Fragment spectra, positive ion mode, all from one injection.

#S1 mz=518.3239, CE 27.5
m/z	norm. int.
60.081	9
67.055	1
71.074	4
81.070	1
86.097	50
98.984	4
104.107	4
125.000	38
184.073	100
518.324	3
[M+H]+ of LPC 18:3, C26H48NO7P (rule-based lipid annotation). The chain is known only by its carbons and double bonds.
Peak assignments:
- 518.324 C26H49NO7P+ precursor
- 184.073 C5H15NO4P+
- 125.000 C2H6O4P+
- 104.107 C5H14NO+
- 98.984 H4O4P+
- 86.097 C5H12N+
- 60.081 C3H10N+

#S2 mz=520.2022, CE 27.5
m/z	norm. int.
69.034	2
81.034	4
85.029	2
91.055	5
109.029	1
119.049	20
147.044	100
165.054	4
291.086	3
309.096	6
C22H34NO13+; most likely C22H30O13 as [M+NH4]+. No structure assigned.
Peak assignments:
- 309.096 C15H17O7+
- 147.044 C9H7O2+
- 119.049 C8H7O+
- 91.055 C7H7+

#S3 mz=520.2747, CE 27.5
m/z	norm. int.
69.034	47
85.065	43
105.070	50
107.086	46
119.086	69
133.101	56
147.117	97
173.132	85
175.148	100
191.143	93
C24H42NO11+; most likely C24H38O11 as [M+NH4]+. No structure assigned.
Peak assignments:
- 191.143 C13H19O+
- 175.148 C13H19+
- 173.132 C13H17+
- 147.117 C11H15+
- 133.101 C10H13+
- 119.086 C9H11+
- 107.086 C8H11+
- 105.070 C8H9+
- 85.065 C5H9O+
- 69.034 C4H5O+
Chance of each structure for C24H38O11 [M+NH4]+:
- CC(=O)C=CC1=C(C)C(OC2OC(COC3OCC(O)C(O)C3O)C(O)C(O)C2O)CCC1(C)C 11%
- CC(=O)C=CC1=C(C)CC(OC2OC(COC3OCC(O)C(O)C3O)C(O)C(O)C2O)CC1(C)C (in silico) 4%
- CC(=O)C=CC1=C(C)C(OC2OC(COC3OC(CO)C(O)C3O)C(O)C(O)C2O)CCC1(C)C 3%
- none of these 82%

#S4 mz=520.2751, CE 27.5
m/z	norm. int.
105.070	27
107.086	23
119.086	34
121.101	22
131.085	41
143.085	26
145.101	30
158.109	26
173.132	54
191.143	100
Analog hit: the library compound | CC(C=CC1(O)C(C)CC(=O)CC1(C)C)OC1OC(COC2OCC(O)C(O)C2O)C(O)C(O)C1O | [M+NH4]+ | delta -18.0106 | -H2O. Ion formula C24H42NO11+. The scaffold is a hypothesis.
Peak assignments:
- 191.143 C13H19O+
- 173.132 C13H17+
- 158.109 C12H14+•
- 143.085 C11H11+
- 131.085 C10H11+
- 121.101 C9H13+
- 119.086 C9H11+
- 107.086 C8H11+
- 105.070 C8H9+

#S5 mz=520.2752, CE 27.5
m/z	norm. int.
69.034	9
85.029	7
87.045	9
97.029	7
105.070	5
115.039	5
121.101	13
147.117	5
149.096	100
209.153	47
C24H42NO11+; most likely C24H38O11 as [M+NH4]+. No structure assigned.
Peak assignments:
- 209.153 C13H21O2+
- 149.096 C10H13O+
- 147.117 C11H15+
- 121.101 C9H13+
- 115.039 C5H7O3+
- 105.070 C8H9+
- 97.029 C5H5O2+
- 87.045 C4H7O2+
- 85.029 C4H5O2+
- 69.034 C4H5O+
Chance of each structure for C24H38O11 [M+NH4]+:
- CC1=CC(=O)CC(C)(C)C1=CCC(C)OC1OC(COC2OCC(O)(CO)C2O)C(O)C(O)C1O (in silico) 11%
- CC1=CC(=O)CC(C)(C)C1=CCC(C)OC1OC(COC2OCC(O)C(O)C2O)C(O)C(O)C1O 8%
- CC1=CC(=O)CC(C)(C)C1=CCC(C)OC1OC(CO)C(O)C(O)C1OC1OCC(O)(CO)C1O (in silico) 5%
- none of these 76%

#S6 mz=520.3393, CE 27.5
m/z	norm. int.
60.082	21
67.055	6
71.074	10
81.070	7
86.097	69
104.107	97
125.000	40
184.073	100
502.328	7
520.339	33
Fragments are those of a lysophosphatidylcholine. Mass fits LPC 18:2, C26H50NO7P, as [M+H]+. The chain is known only by its carbons and double bonds.
Peak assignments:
- 520.339 C26H51NO7P+ precursor
- 502.328 C26H49NO6P+ (H2O lost)
- 184.073 C5H15NO4P+
- 125.000 C2H6O4P+
- 104.107 C5H14NO+
- 86.097 C5H12N+
- 81.070 C6H9+
- 67.055 C5H7+
- 60.082 C3H10N+

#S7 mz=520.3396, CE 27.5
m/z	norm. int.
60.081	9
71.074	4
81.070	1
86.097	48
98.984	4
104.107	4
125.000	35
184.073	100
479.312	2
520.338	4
[M+H]+ of LPC 18:2, C26H50NO7P (rule-based lipid annotation).
Peak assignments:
- 520.338 C26H51NO7P+ precursor
- 184.073 C5H15NO4P+
- 125.000 C2H6O4P+
- 98.984 H4O4P+
- 86.097 C5H12N+
- 60.081 C3H10N+

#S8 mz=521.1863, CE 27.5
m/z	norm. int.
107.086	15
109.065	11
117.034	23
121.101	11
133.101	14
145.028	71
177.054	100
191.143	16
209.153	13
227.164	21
Composition C22H33O14+; not identified further.
Peak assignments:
- 227.164 C13H23O3+
- 209.153 C13H21O2+
- 191.143 C13H19O+
- 177.054 C10H9O3+
- 145.028 C9H5O2+
- 133.101 C10H13+
- 121.101 C9H13+
- 117.034 C8H5O+
- 109.065 C7H9O+
- 107.086 C8H11+

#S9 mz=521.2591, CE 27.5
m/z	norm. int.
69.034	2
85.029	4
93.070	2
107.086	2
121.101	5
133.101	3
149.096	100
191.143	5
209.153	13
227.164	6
Composition C24H41O12+; not identified further.
Peak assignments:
- 227.164 C13H23O3+
- 209.153 C13H21O2+
- 191.143 C13H19O+
- 149.096 C10H13O+
- 121.101 C9H13+

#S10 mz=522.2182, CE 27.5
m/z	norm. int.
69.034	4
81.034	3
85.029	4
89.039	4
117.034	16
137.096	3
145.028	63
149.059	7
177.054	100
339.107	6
C22H36NO13+; most likely C22H32O13 as [M+NH4]+. No structure assigned.
Peak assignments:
- 177.054 C10H9O3+
- 149.059 C9H9O2+
- 145.028 C9H5O2+
- 117.034 C8H5O+

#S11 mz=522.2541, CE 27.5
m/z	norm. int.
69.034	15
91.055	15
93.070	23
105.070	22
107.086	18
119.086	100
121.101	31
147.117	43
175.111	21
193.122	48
C23H40NO12+; most likely C23H36O12 as [M+NH4]+. No structure assigned.
Peak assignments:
- 193.122 C12H17O2+
- 175.111 C12H15O+
- 147.117 C11H15+
- 121.101 C9H13+
- 119.086 C9H11+
- 107.086 C8H11+
- 105.070 C8H9+
- 93.070 C7H9+
- 91.055 C7H7+
- 69.034 C4H5O+

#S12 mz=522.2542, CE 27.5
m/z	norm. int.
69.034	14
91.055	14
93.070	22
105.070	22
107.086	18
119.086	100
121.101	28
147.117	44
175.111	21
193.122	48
C23H40NO12+; most likely C23H36O12 as [M+NH4]+. No structure assigned.
Peak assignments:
- 193.122 C12H17O2+
- 175.111 C12H15O+
- 147.117 C11H15+
- 121.101 C9H13+
- 119.086 C9H11+
- 107.086 C8H11+
- 105.070 C8H9+
- 93.070 C7H9+
- 91.055 C7H7+
- 69.034 C4H5O+

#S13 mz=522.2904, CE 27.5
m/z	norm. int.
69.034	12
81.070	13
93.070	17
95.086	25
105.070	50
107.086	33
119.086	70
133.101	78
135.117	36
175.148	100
Level 3: related to the [M+NH4]+ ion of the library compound, CC(O)C=CC1C(C)CC(OC2OC(COC3OCC(O)(CO)C3O)C(O)C(O)C2O)CC1(C)C, with -H2 (-2.0157 Da). Formula C24H40O11, [M+NH4]+. The link is tentative.
Peak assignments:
- 175.148 C13H19+
- 135.117 C10H15+
- 133.101 C10H13+
- 119.086 C9H11+
- 107.086 C8H11+
- 105.070 C8H9+
- 95.086 C7H11+
- 93.070 C7H9+
- 81.070 C6H9+
- 69.034 C4H5O+

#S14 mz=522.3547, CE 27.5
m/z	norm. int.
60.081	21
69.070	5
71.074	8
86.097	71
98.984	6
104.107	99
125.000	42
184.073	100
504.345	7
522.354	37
Level 3: LPC 18:1 | C26H52NO7P | [M+H]+.
Peak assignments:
- 522.354 C26H53NO7P+ precursor
- 504.345 C26H51NO6P+ (H2O lost)
- 184.073 C5H15NO4P+
- 125.000 C2H6O4P+
- 104.107 C5H14NO+
- 98.984 H4O4P+
- 86.097 C5H12N+
- 69.070 C5H9+
- 60.081 C3H10N+

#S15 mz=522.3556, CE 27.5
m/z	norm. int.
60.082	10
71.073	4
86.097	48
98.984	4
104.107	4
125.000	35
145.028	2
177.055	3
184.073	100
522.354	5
Level 3: LPC 18:1 | C26H52NO7P | [M+H]+.
Peak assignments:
- 522.354 C26H53NO7P+ precursor
- 184.073 C5H15NO4P+
- 125.000 C2H6O4P+
- 104.107 C5H14NO+
- 86.097 C5H12N+
- 60.082 C3H10N+

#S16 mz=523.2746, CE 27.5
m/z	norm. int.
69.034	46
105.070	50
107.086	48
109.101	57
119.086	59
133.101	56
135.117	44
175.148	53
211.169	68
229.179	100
Composition C24H43O12+; not identified further.
Peak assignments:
- 229.179 C13H25O3+
- 211.169 C13H23O2+
- 175.148 C13H19+
- 135.117 C10H15+
- 133.101 C10H13+
- 119.086 C9H11+
- 109.101 C8H13+
- 107.086 C8H11+
- 105.070 C8H9+
- 69.034 C4H5O+

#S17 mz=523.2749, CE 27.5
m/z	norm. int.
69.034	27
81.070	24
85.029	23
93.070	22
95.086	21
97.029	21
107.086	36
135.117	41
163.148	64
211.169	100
Composition C24H43O12+; not identified further.
Peak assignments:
- 211.169 C13H23O2+
- 163.148 C12H19+
- 135.117 C10H15+
- 107.086 C8H11+
- 97.029 C5H5O2+
- 95.086 C7H11+
- 93.070 C7H9+
- 85.029 C4H5O2+
- 81.070 C6H9+
- 69.034 C4H5O+

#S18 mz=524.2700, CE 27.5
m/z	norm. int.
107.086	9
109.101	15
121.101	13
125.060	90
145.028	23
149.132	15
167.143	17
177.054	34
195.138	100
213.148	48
C23H42NO12+; most likely C23H38O12 as [M+NH4]+. No structure assigned.
Peak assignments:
- 213.148 C12H21O3+
- 195.138 C12H19O2+
- 177.054 C10H9O3+
- 167.143 C11H19O+
- 149.132 C11H17+
- 145.028 C9H5O2+
- 125.060 C7H9O2+
- 121.101 C9H13+
- 109.101 C8H13+
- 107.086 C8H11+

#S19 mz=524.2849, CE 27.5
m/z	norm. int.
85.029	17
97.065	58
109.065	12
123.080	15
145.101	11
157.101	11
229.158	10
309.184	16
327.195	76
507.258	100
C27H42NO9+; most likely C27H38O9 as [M+NH4]+. No structure assigned. Likely class: Steroids and steroid derivatives.
Peak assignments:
- 507.258 C27H39O9+ (NH3 lost)
- 327.195 C21H27O3+ (C6H15NO6 lost)
- 229.158 C16H21O+
- 157.101 C12H13+
- 145.101 C11H13+
- 123.080 C8H11O+
- 109.065 C7H9O+
- 97.065 C6H9O+
- 85.029 C4H5O2+

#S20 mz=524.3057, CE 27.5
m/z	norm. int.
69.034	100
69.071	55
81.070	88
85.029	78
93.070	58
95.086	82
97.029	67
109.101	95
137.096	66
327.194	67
C24H46NO11+; most likely C24H42O11 as [M+NH4]+. No structure assigned.
Peak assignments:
- 137.096 C9H13O+
- 109.101 C8H13+
- 97.029 C5H5O2+
- 95.086 C7H11+
- 93.070 C7H9+
- 85.029 C4H5O2+
- 81.070 C6H9+
- 69.071 C5H9+
- 69.034 C4H5O+

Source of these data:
Organism listed for the study: Crataegus pinnatifida
Mass spectrometer: Q Exactive
Study: Reference metabolome of Crataegus pinnatifida, several tissues, redundant spectra removed
